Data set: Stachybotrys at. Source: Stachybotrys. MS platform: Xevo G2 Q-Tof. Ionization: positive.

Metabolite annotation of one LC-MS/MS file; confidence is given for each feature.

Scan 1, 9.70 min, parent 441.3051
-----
    [173.0956,379] (C12H13O+)
    [187.0747,159] (C12H11O2+)
    [187.1113,120] (C13H15O+)
    [199.1109,147] (C14H15O+)
    [211.1110,122] (C15H15O+)
    [239.1424,122] (C17H19O+)
    [379.2643,101] (C26H35O2+)
    [381.2783,362] (C26H37O2+)
    [382.2808,120]
    [397.2729,107] (C26H37O3+)
    [405.2791,122] (C28H37O2+)
    [423.2885,1000] (C28H39O3+)
    [424.2918,308]
    [441.2988,245] (C28H41O4+ (precursor))
-----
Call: Ion formula C28H41O4+; adduct and structure open.

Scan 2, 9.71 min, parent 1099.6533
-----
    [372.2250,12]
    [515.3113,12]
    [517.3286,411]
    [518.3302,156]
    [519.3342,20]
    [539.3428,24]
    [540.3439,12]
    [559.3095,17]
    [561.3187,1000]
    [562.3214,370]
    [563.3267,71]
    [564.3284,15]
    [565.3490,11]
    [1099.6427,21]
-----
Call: Unknown.

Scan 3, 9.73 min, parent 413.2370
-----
    [109.1004,102] (C8H13+)
    [135.0425,79]
    [137.1320,93] (C10H17+)
    [163.0385,828] (C9H7O3+)
    [203.0710,200] (C12H11O3+)
    [223.0608,162] (C11H11O5+)
    [229.0859,182] (C14H13O3+)
    [257.1177,85] (C16H17O3+)
    [261.0751,77] (C14H13O5+)
    [263.0919,318] (C14H15O5+)
    [289.1068,111] (C16H17O5+)
    [353.2111,1000] (C23H29O3+)
    [354.2145,248]
    [413.2338,113] (C25H33O5+ (precursor))
-----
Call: Ion formula C25H33O5+; adduct and structure open.

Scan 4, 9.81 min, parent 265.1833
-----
    [67.0541,285] (C5H7+)
    [73.0277,328] (C3H5O2+)
    [81.0683,510]
    [91.0539,447] (C7H7+)
    [97.0276,540] (C5H5O2+)
    [103.0546,298] (C8H7+)
    [107.0478,1000] (C7H7O+)
    [107.0865,298]
    [115.0385,278] (C5H7O3+)
    [117.0701,348] (C9H9+)
    [119.0850,811] (C9H11+)
    [121.0649,255] (C8H9O+)
    [177.1275,268] (C12H17O+)
    [248.1619,384]
-----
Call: Ion formula C16H25O3+; adduct and structure open.

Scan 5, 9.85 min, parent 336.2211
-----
    [55.0540,189] (C4H7+)
    [57.0699,66] (C4H9+)
    [69.0693,79] (C5H9+)
    [95.0866,69]
    [97.1007,1000] (C7H13+)
    [98.1039,107]
    [109.0636,115] (C7H9O+)
    [109.1003,282] (C8H13+)
    [121.0997,97]
    [135.1179,118]
    [137.0967,169] (C9H13O+)
    [189.1630,100] (C14H21+)
    [207.1752,357] (C14H23O+)
    [334.2720,68]
-----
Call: Ion formula C19H30NO4+; adduct and structure open.
